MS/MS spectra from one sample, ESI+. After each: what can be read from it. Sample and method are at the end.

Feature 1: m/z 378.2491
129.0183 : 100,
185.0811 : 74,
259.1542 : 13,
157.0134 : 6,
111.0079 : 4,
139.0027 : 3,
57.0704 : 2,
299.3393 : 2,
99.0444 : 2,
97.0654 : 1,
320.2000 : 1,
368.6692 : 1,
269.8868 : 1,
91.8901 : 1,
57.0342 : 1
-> Assigned ions: 259.1542 C13H23O5+, 185.0811 C9H13O4+, 157.0134 C6H5O5+, 129.0183 C5H5O4+. [M+NH4]+ of Tributyl citrate (C18H32O7); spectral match. CCCCOC(=O)CC(O)(CC(=O)OCCCC)C(=O)OCCCC. Class: Organic acids and derivatives / Carboxylic acids and derivatives. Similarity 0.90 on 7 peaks. Observed at 5.7 min.

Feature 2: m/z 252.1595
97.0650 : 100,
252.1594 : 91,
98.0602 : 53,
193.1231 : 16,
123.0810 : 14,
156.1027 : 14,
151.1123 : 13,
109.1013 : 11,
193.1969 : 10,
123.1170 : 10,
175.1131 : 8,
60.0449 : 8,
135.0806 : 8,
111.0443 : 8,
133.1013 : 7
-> Ion formula C14H22NO3+; adduct and structure open. Estimated probability 0.99. Observed at 10.2 min.
Candidates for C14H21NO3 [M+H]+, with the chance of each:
- CCC=C(C)C(=O)CCCC1CC(=O)NC(=O)C1 (in silico) 0.10
- something else 0.90

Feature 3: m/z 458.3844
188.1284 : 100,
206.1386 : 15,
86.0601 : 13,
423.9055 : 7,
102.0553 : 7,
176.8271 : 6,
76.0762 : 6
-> Tentative composition C26H52NO5+. Estimated probability 0.71. Observed at 6.9 min.

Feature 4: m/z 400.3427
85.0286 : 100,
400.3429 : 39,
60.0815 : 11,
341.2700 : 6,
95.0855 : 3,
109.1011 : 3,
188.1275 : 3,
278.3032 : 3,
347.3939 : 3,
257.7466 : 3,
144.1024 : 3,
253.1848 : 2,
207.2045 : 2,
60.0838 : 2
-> Peaks explained: 341.2700 C20H37O4+, 85.0286 C4H5O2+, 60.0815 C3H10N+. Ion formula C23H46NO4+; adduct and structure open. Likely class: Fatty Acyls. Estimated probability 1.00. Observed at 5.7 min.

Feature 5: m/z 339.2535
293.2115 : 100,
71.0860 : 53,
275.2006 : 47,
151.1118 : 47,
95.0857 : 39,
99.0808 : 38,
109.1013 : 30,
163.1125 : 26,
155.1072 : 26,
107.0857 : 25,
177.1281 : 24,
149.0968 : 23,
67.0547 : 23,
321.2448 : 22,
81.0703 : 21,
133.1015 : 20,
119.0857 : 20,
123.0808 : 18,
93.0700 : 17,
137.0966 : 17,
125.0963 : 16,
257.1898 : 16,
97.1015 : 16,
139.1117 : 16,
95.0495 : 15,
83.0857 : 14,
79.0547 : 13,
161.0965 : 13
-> Fragments: 293.2115 C18H29O3+, 71.0860 C5H11+. Ion C20H35O4+, likely [M+H]+ of C20H34O4; structure open. Likely class: Fatty Acyls. Estimated probability 0.79. Observed at 4.9 min.

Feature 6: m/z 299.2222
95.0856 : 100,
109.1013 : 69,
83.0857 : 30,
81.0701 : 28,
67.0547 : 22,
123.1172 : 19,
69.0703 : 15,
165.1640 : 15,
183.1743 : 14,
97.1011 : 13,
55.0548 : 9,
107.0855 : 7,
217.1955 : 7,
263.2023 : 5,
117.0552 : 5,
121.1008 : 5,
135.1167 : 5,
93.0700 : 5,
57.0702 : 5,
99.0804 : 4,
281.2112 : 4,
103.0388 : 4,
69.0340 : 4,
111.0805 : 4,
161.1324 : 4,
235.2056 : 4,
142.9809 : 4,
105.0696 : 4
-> Ion formula C17H31O4+; adduct and structure open. Estimated probability 0.99. Observed at 4.9 min.

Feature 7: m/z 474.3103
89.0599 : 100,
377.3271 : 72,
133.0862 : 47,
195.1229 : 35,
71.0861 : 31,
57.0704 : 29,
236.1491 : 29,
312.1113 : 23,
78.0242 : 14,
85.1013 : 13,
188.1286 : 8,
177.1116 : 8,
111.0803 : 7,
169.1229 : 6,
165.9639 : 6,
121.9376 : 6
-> Ion formula C21H48NO8S+; adduct and structure open. Likely class: Organic sulfuric acids and derivatives. Estimated probability 0.98. Observed at 5.6 min.

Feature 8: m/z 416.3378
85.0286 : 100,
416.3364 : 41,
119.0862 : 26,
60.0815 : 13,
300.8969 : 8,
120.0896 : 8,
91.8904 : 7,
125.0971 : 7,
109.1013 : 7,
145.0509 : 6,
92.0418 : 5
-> Main product ions: 125.0971 C8H13O+, 119.0862 C9H11+, 85.0286 C4H5O2+, 60.0815 C3H10N+. acylcarnitine; CAR 16:0;O; C23H45NO5; [M+H]+. Observed at 5.1 min.

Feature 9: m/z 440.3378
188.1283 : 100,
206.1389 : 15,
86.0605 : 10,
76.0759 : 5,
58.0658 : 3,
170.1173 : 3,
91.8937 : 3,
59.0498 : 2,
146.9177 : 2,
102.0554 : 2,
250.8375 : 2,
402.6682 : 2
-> Tentative composition C25H46NO5+. Estimated probability 0.65. Observed at 6.0 min.

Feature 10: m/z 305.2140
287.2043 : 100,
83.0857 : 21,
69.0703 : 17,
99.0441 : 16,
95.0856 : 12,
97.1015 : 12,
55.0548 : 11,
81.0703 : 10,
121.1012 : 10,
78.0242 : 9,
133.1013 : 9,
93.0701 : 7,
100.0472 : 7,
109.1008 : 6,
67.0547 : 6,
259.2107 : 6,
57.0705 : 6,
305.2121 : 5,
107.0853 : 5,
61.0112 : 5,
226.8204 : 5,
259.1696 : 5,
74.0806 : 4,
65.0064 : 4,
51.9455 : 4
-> Ion C16H33O3S+, likely [M+H]+ of C16H32O3S; structure open. Estimated probability 0.94. Observed at 4.7 min.

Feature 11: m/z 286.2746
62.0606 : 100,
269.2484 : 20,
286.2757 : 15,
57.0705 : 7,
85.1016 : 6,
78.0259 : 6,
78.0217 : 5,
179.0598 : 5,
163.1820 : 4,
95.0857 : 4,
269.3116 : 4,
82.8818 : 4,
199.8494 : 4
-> N-acylethanolamine; NAE 15:0; C17H35NO2; [M+H]+. Branching and the place of the chain on the backbone are not determined. Observed at 5.8 min.

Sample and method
Species: Homo sapiens
Acquired on: Q Exactive
Sample: material: skin swab
Study: Pharm vs Control Skin study
MassIVE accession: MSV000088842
